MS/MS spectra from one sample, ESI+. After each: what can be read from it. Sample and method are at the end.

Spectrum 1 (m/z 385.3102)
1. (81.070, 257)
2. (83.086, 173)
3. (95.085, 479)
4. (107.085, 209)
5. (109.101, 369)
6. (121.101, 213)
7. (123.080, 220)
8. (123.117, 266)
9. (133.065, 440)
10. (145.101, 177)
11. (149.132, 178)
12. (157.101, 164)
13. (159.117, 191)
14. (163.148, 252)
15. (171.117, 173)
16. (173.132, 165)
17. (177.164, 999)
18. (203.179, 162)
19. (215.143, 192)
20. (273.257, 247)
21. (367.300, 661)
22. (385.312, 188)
Composition C26H41O2+; not identified further. (p = 0.99). Elutes at 262 s.
Annotated peaks: 81.070 C6H9+; 83.086 C6H11+; 95.085 C7H11+; 107.085 C8H11+; 109.101 C8H13+; 121.101 C9H13+; 123.080 C8H11O+; 123.117 C9H15+; 133.065 C9H9O+; 145.101 C11H13+; 149.132 C11H17+; 157.101 C12H13+; 159.117 C12H15+; 163.148 C12H19+; 171.117 C13H15+; 173.132 C13H17+; 177.164 C13H21+; 203.179 C15H23+; 215.143 C15H19O+; 273.257 C20H33+; 367.300 C26H39O+ (loss of H2O); 385.312 C26H41O2+ precursor

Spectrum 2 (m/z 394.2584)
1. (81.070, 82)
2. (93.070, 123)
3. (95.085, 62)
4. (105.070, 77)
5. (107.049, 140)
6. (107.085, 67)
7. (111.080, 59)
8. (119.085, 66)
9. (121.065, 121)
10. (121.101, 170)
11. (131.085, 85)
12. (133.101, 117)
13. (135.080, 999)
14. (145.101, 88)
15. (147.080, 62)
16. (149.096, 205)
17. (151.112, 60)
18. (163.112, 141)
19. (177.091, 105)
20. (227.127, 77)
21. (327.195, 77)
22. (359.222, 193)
Composition C22H36NO5+; not identified further. (p = 1.00). Elutes at 265 s.
Annotated peaks: 81.070 C6H9+; 93.070 C7H9+; 95.085 C7H11+; 105.070 C8H9+; 107.049 C7H7O+; 107.085 C8H11+; 111.080 C7H11O+; 119.085 C9H11+; 121.065 C8H9O+; 121.101 C9H13+; 131.085 C10H11+; 133.101 C10H13+; 135.080 C9H11O+; 145.101 C11H13+; 147.080 C10H11O+; 149.096 C10H13O+; 151.112 C10H15O+; 163.112 C11H15O+; 177.091 C11H13O2+; 227.127 C12H19O4+; 327.195 C21H27O3+ (loss of CH9NO2); 359.222 C22H31O4+ (loss of H2O + NH3)

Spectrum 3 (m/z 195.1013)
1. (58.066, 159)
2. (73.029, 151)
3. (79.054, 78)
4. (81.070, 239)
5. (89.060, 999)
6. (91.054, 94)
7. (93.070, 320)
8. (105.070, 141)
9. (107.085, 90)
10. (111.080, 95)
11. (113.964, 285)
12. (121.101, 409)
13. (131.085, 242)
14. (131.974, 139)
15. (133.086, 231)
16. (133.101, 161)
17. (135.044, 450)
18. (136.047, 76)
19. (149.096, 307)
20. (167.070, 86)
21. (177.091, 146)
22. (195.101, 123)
Composition C11H15O3+; not identified further. (p = 1.00). Elutes at 266 s.
Annotated peaks: 73.029 C3H5O2+; 79.054 C6H7+; 81.070 C6H9+; 91.054 C7H7+; 93.070 C7H9+; 105.070 C8H9+ (loss of C3H6O3); 107.085 C8H11+ (loss of C3H4O3); 111.080 C7H11O+ (loss of C4H4O2); 121.101 C9H13+ (loss of C2H2O3); 131.085 C10H11+ (loss of CH2O2 + H2O); 133.101 C10H13+ (loss of CH2O3); 135.044 C8H7O2+ (loss of C3H8O); 149.096 C10H13O+ (loss of CH2O2); 167.070 C9H11O3+ (loss of C2H4); 177.091 C11H13O2+ (loss of H2O); 195.101 C11H15O3+ precursor

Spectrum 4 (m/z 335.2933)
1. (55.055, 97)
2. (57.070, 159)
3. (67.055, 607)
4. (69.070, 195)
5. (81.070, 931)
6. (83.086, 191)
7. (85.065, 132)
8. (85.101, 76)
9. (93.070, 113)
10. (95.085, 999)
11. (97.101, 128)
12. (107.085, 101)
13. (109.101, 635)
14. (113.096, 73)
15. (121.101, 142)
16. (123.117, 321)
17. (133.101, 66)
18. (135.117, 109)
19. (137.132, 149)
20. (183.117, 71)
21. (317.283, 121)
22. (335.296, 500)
Composition C22H39O2+; not identified further. Likely class: Fatty Acyls. (p = 1.00). Elutes at 263 s.
Annotated peaks: 55.055 C4H7+; 57.070 C4H9+; 67.055 C5H7+; 69.070 C5H9+; 81.070 C6H9+; 83.086 C6H11+; 85.065 C5H9O+; 85.101 C6H13+; 93.070 C7H9+; 95.085 C7H11+; 97.101 C7H13+; 107.085 C8H11+; 109.101 C8H13+; 113.096 C7H13O+; 121.101 C9H13+; 123.117 C9H15+; 133.101 C10H13+; 135.117 C10H15+; 137.132 C10H17+; 317.283 C22H37O+ (loss of H2O); 335.296 C22H39O2+ precursor

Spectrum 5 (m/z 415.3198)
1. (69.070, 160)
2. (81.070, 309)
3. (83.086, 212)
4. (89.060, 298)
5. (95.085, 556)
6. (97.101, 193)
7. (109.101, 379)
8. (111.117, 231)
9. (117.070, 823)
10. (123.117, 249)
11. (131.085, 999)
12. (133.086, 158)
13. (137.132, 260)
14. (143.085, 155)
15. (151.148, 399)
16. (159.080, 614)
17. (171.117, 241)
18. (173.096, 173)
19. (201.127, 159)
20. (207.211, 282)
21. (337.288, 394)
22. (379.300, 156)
Composition C27H43O3+; not identified further. (p = 1.00). Elutes at 262 s.
Annotated peaks: 69.070 C5H9+; 81.070 C6H9+; 83.086 C6H11+; 95.085 C7H11+; 97.101 C7H13+; 109.101 C8H13+; 111.117 C8H15+; 117.070 C9H9+; 123.117 C9H15+; 131.085 C10H11+; 137.132 C10H17+; 143.085 C11H11+; 151.148 C11H19+; 159.080 C11H11O+; 171.117 C13H15+; 173.096 C12H13O+; 201.127 C14H17O+; 207.211 C15H27+; 337.288 C25H37+ (loss of C2H6O3); 379.300 C27H39O+ (loss of 2 H2O)

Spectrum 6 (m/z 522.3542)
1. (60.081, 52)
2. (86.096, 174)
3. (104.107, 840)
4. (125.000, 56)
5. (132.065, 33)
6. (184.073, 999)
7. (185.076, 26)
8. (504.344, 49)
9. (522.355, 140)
[M+H]+ of LPC 18:1, C26H52NO7P (rule-based lipid annotation). Elutes at 264 s.
Annotated peaks: 60.081 C3H10N+; 86.096 C5H12N+; 104.107 C5H14NO+; 125.000 C2H6O4P+; 184.073 C5H15NO4P+; 504.344 C26H51NO6P+ (loss of H2O); 522.355 C26H53NO7P+ precursor

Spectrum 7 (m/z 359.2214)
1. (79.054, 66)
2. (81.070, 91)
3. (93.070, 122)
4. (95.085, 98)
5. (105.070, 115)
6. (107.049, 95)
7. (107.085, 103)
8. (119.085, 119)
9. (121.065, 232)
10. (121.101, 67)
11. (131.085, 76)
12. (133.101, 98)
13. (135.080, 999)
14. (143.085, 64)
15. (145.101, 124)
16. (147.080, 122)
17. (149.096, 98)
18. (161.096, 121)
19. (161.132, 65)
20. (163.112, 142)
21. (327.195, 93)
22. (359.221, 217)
Level 3: related to the [M+H]+ ion of 7-ethenyl-1,4a,7-trimethyl-6-oxo-2,3,4,8,8a,9,10,10a-octahydrophenanthrene-1-carboxylic acid, C=CC1(C)CC2CCC3C(C)(C(=O)O)CCCC3(C)C2=CC1=O, with +C2H2O (+42.0106 Da). Formula C22H30O4, [M+H]+. Treat the relationship as a lead only. Possibly an in-source product of scan 2. Elutes at 264 s.
Annotated peaks: 79.054 C6H7+; 81.070 C6H9+; 93.070 C7H9+; 95.085 C7H11+; 105.070 C8H9+; 107.049 C7H7O+; 107.085 C8H11+; 119.085 C9H11+; 121.065 C8H9O+; 121.101 C9H13+; 131.085 C10H11+; 133.101 C10H13+; 135.080 C9H11O+; 143.085 C11H11+; 145.101 C11H13+; 147.080 C10H11O+; 149.096 C10H13O+; 161.096 C11H13O+; 161.132 C12H17+; 163.112 C11H15O+; 359.221 C22H31O4+ precursor

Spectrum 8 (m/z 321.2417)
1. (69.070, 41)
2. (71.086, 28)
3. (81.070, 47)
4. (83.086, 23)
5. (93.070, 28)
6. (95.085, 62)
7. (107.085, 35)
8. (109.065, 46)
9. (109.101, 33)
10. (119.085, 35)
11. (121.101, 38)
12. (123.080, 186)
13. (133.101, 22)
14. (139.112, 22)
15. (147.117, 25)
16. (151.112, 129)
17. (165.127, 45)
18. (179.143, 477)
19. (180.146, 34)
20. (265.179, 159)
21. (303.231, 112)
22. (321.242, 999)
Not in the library, but it fragments like FA 18:3;O offset by +26.0157 = +C2H2. So [M+H]+ of C20H32O3. The scaffold is a hypothesis. Elutes at 265 s.
Annotated peaks: 69.070 C5H9+; 71.086 C5H11+; 81.070 C6H9+; 83.086 C6H11+; 93.070 C7H9+; 95.085 C7H11+; 107.085 C8H11+; 109.065 C7H9O+; 109.101 C8H13+; 119.085 C9H11+; 121.101 C9H13+; 123.080 C8H11O+; 133.101 C10H13+; 147.117 C11H15+; 151.112 C10H15O+; 179.143 C12H19O+; 303.231 C20H31O2+ (loss of H2O); 321.242 C20H33O3+ precursor

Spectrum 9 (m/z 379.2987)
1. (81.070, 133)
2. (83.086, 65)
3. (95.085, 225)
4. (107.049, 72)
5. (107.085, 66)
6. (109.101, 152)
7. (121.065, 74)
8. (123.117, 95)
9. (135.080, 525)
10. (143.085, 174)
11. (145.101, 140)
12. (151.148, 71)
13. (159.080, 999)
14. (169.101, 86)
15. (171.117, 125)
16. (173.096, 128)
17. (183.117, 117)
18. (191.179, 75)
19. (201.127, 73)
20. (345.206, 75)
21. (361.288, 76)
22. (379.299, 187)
Tentative composition C27H39O+. (p = 0.79). Elutes at 259 s.
Annotated peaks: 81.070 C6H9+; 83.086 C6H11+; 95.085 C7H11+; 107.049 C7H7O+; 107.085 C8H11+; 109.101 C8H13+; 121.065 C8H9O+; 123.117 C9H15+; 135.080 C9H11O+; 143.085 C11H11+; 145.101 C11H13+; 151.148 C11H19+; 159.080 C11H11O+; 169.101 C13H13+; 171.117 C13H15+; 173.096 C12H13O+; 183.117 C14H15+; 191.179 C14H23+; 201.127 C14H17O+; 361.288 C27H37+ (loss of H2O); 379.299 C27H39O+ precursor

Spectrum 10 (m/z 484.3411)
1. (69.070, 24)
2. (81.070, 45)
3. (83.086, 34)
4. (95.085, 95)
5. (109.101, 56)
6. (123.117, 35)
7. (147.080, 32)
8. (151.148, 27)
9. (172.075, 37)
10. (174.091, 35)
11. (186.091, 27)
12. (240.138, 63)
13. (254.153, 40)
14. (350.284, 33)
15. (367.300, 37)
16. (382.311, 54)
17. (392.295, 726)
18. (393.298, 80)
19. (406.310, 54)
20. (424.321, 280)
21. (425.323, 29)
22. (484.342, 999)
C30H46NO4+; most likely C30H45NO4 as [M+H]+. No structure assigned. (p = 0.98). Elutes at 266 s.
Annotated peaks: 81.070 C6H9+; 83.086 C6H11+; 95.085 C7H11+; 109.101 C8H13+; 123.117 C9H15+; 147.080 C10H11O+; 172.075 C11H10NO+; 174.091 C11H12NO+; 240.138 C16H18NO+; 254.153 C17H20NO+; 350.284 C25H36N+; 367.300 C26H39O+; 382.311 C26H40NO+; 392.295 C27H38NO+ (loss of C3H8O3); 406.310 C28H40NO+ (loss of C2H6O3); 424.321 C28H42NO2+ (loss of C2H4O2); 484.342 C30H46NO4+ precursor

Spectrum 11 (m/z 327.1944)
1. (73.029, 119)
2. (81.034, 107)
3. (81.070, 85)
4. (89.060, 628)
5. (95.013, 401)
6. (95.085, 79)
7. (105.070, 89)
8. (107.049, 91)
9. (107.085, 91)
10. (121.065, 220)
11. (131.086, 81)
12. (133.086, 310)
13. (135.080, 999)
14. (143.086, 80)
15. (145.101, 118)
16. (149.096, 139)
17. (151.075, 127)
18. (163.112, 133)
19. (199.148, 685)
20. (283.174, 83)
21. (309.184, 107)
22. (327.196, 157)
Composition C21H27O3+; not identified further. (p = 1.00). Elutes at 260 s.
Annotated peaks: 73.029 C3H5O2+; 81.034 C5H5O+; 81.070 C6H9+; 95.013 C5H3O2+; 95.085 C7H11+; 105.070 C8H9+; 107.049 C7H7O+; 107.085 C8H11+; 121.065 C8H9O+; 131.086 C10H11+; 135.080 C9H11O+; 143.086 C11H11+; 145.101 C11H13+; 149.096 C10H13O+; 151.075 C9H11O2+; 163.112 C11H15O+; 199.148 C15H19+; 309.184 C21H25O2+ (loss of H2O); 327.196 C21H27O3+ precursor

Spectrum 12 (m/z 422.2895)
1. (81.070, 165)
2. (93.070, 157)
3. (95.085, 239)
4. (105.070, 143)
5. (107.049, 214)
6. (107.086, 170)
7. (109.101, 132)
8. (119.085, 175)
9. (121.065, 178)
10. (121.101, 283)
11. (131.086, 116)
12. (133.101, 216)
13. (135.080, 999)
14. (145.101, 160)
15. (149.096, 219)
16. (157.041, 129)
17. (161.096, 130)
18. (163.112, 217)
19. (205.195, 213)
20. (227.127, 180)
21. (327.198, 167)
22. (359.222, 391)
Composition C24H40NO5+; not identified further. (p = 1.00). Elutes at 264 s.
Annotated peaks: 81.070 C6H9+; 93.070 C7H9+; 95.085 C7H11+; 105.070 C8H9+; 107.049 C7H7O+; 107.086 C8H11+; 109.101 C8H13+; 119.085 C9H11+; 121.065 C8H9O+; 121.101 C9H13+; 131.086 C10H11+; 133.101 C10H13+; 135.080 C9H11O+; 145.101 C11H13+; 149.096 C10H13O+; 161.096 C11H13O+; 163.112 C11H15O+; 205.195 C15H25+; 227.127 C12H19O4+; 359.222 C22H31O4+ (loss of C2H9NO)

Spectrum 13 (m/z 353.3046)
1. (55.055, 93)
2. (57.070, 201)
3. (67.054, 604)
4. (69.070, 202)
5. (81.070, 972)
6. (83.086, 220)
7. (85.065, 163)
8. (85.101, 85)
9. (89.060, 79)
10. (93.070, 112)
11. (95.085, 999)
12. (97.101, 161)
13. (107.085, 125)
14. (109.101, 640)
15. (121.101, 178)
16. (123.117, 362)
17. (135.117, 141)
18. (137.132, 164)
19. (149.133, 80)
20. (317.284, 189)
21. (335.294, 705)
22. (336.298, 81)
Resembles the [M+H]+ spectrum of FA 18:2;O (m/z 297.2424); the precursor differs by +C4H8. Ion C22H41O3+, neutral C22H40O3. Suggests C4H8 more (longer chain). The scaffold is a hypothesis. Elutes at 263 s.
Annotated peaks: 55.055 C4H7+; 57.070 C4H9+; 67.054 C5H7+; 69.070 C5H9+; 81.070 C6H9+; 83.086 C6H11+; 85.065 C5H9O+; 85.101 C6H13+; 93.070 C7H9+; 95.085 C7H11+; 97.101 C7H13+; 107.085 C8H11+; 109.101 C8H13+; 121.101 C9H13+; 123.117 C9H15+; 135.117 C10H15+; 137.132 C10H17+; 149.133 C11H17+; 317.284 C22H37O+ (loss of 2 H2O); 335.294 C22H39O2+ (loss of H2O)

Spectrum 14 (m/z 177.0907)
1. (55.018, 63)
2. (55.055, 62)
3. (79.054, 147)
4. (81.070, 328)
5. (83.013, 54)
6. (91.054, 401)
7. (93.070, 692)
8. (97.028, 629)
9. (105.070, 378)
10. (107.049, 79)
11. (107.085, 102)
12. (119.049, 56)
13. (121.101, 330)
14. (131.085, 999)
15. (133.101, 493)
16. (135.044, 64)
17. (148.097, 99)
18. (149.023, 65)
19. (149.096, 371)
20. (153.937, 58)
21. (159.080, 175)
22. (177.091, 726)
Composition C11H13O2+; not identified further. (p = 1.00). Elutes at 266 s.
Annotated peaks: 55.018 C3H3O+; 55.055 C4H7+; 79.054 C6H7+ (loss of C5H6O2); 81.070 C6H9+ (loss of C5H4O2); 83.013 C4H3O2+ (loss of C7H10); 91.054 C7H7+ (loss of C4H6O2); 93.070 C7H9+ (loss of C4H4O2); 97.028 C5H5O2+ (loss of C6H8); 105.070 C8H9+ (loss of C3H4O2); 107.049 C7H7O+ (loss of C4H6O); 107.085 C8H11+ (loss of C3H2O2); 119.049 C8H7O+ (loss of C3H6O); 121.101 C9H13+ (loss of C2O2); 131.085 C10H11+ (loss of CH2O2); 133.101 C10H13+ (loss of CO2); 135.044 C8H7O2+ (loss of C3H6); 149.096 C10H13O+ (loss of CO); 159.080 C11H11O+ (loss of H2O); 177.091 C11H13O2+ precursor

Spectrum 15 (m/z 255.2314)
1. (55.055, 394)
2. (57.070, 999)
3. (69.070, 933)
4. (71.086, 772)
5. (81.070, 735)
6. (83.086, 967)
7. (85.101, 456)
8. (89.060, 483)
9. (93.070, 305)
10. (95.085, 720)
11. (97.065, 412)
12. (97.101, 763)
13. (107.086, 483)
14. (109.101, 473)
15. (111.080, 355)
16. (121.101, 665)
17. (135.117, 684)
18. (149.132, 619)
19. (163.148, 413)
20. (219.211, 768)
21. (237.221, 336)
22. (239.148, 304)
Composition C16H31O2+; not identified further. Likely class: Fatty Acyls. (p = 1.00). Elutes at 261 s.
Annotated peaks: 55.055 C4H7+; 57.070 C4H9+; 69.070 C5H9+; 71.086 C5H11+; 81.070 C6H9+; 83.086 C6H11+; 85.101 C6H13+; 93.070 C7H9+; 95.085 C7H11+; 97.065 C6H9O+; 97.101 C7H13+; 107.086 C8H11+; 109.101 C8H13+; 111.080 C7H11O+; 121.101 C9H13+; 135.117 C10H15+; 219.211 C16H27+ (loss of 2 H2O); 237.221 C16H29O+ (loss of H2O)

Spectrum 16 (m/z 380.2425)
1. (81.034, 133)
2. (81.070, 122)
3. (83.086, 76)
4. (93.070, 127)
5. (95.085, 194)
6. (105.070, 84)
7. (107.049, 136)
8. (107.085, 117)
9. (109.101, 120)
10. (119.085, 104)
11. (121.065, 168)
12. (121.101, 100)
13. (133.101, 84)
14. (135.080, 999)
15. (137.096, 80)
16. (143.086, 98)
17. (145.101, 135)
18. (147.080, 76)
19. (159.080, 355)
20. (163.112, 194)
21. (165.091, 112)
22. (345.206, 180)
Composition C21H34NO5+; not identified further. (p = 1.00). Elutes at 260 s.
Annotated peaks: 81.034 C5H5O+; 81.070 C6H9+; 83.086 C6H11+; 93.070 C7H9+; 95.085 C7H11+; 105.070 C8H9+; 107.049 C7H7O+; 107.085 C8H11+; 109.101 C8H13+; 119.085 C9H11+; 121.065 C8H9O+; 121.101 C9H13+; 133.101 C10H13+; 135.080 C9H11O+; 137.096 C9H13O+; 143.086 C11H11+; 145.101 C11H13+; 147.080 C10H11O+; 159.080 C11H11O+; 163.112 C11H15O+; 165.091 C10H13O2+; 345.206 C21H29O4+ (loss of H2O + NH3)

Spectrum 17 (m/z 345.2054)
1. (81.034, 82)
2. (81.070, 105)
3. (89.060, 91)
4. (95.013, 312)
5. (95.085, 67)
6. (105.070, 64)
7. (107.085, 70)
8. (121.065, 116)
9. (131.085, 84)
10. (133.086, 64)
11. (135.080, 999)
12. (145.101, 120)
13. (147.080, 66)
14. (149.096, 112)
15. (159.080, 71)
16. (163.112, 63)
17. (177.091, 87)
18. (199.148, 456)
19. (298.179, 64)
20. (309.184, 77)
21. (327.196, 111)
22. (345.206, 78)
Composition C21H29O4+; not identified further. (p = 1.00). Elutes at 260 s.
Annotated peaks: 81.034 C5H5O+; 81.070 C6H9+; 95.013 C5H3O2+; 95.085 C7H11+; 105.070 C8H9+; 107.085 C8H11+; 121.065 C8H9O+; 131.085 C10H11+; 135.080 C9H11O+; 145.101 C11H13+; 147.080 C10H11O+; 149.096 C10H13O+; 159.080 C11H11O+; 163.112 C11H15O+; 177.091 C11H13O2+; 199.148 C15H19+; 309.184 C21H25O2+ (loss of 2 H2O); 327.196 C21H27O3+ (loss of H2O); 345.206 C21H29O4+ precursor

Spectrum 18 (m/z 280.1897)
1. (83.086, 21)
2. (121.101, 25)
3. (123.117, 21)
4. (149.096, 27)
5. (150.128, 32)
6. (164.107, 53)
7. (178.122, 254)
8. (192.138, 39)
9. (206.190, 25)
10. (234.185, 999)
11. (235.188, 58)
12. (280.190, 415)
Composition C16H26NO3+; not identified further. Likely class: Carboxylic acids and derivatives. (p = 1.00). Elutes at 266 s.
Annotated peaks: 164.107 C10H14NO+; 178.122 C11H16NO+; 234.185 C15H24NO+ (loss of CH2O2); 280.190 C16H26NO3+ precursor

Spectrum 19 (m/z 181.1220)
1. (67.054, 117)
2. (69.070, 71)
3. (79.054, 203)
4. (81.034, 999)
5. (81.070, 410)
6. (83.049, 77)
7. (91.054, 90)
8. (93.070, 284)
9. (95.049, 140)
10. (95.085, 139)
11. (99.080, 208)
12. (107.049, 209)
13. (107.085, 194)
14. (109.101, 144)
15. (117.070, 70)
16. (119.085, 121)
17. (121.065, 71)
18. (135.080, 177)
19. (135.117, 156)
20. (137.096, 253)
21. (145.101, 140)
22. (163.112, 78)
Composition C11H17O2+; not identified further. (p = 1.00). Elutes at 267 s.
Annotated peaks: 67.054 C5H7+; 69.070 C5H9+; 79.054 C6H7+; 81.034 C5H5O+; 81.070 C6H9+; 83.049 C5H7O+ (loss of C6H10O); 91.054 C7H7+ (loss of C4H10O2); 93.070 C7H9+ (loss of C4H8O2); 95.049 C6H7O+ (loss of C5H10O); 95.085 C7H11+ (loss of C4H6O2); 99.080 C6H11O+ (loss of C5H6O); 107.049 C7H7O+ (loss of C4H10O); 107.085 C8H11+ (loss of C3H6O2); 109.101 C8H13+ (loss of C3H4O2); 117.070 C9H9+ (loss of C2H8O2); 119.085 C9H11+ (loss of C2H6O2); 121.065 C8H9O+ (loss of C3H8O); 135.080 C9H11O+ (loss of C2H6O); 135.117 C10H15+ (loss of CH2O2); 137.096 C9H13O+ (loss of C2H4O); 145.101 C11H13+ (loss of 2 H2O); 163.112 C11H15O+ (loss of H2O)

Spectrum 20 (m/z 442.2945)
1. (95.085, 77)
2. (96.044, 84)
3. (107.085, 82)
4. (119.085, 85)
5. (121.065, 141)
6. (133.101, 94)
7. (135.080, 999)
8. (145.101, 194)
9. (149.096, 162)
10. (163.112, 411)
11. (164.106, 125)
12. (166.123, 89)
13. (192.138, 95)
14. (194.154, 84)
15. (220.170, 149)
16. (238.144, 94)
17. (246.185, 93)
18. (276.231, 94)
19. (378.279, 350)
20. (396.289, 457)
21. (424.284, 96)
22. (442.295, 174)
Composition C27H40NO4+; not identified further. (p = 1.00). Elutes at 263 s.
Annotated peaks: 95.085 C7H11+; 96.044 C5H6NO+; 107.085 C8H11+; 119.085 C9H11+; 121.065 C8H9O+; 133.101 C10H13+; 135.080 C9H11O+; 145.101 C11H13+; 149.096 C10H13O+; 163.112 C11H15O+; 164.106 C10H14NO+; 166.123 C10H16NO+; 192.138 C12H18NO+; 194.154 C12H20NO+; 220.170 C14H22NO+; 238.144 C13H20NO3+; 246.185 C16H24NO+; 276.231 C18H30NO+; 378.279 C26H36NO+ (loss of CH2O2 + H2O); 396.289 C26H38NO2+ (loss of CH2O2); 424.284 C27H38NO3+ (loss of H2O); 442.295 C27H40NO4+ precursor

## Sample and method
Source given for the study: environmental samples
Instrument: Q Exactive
Preparation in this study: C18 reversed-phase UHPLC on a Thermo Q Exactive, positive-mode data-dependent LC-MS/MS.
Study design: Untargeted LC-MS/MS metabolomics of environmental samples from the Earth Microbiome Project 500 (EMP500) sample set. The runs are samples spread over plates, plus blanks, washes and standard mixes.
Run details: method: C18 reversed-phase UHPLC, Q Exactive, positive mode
Title: EMP 500 Metabolomics
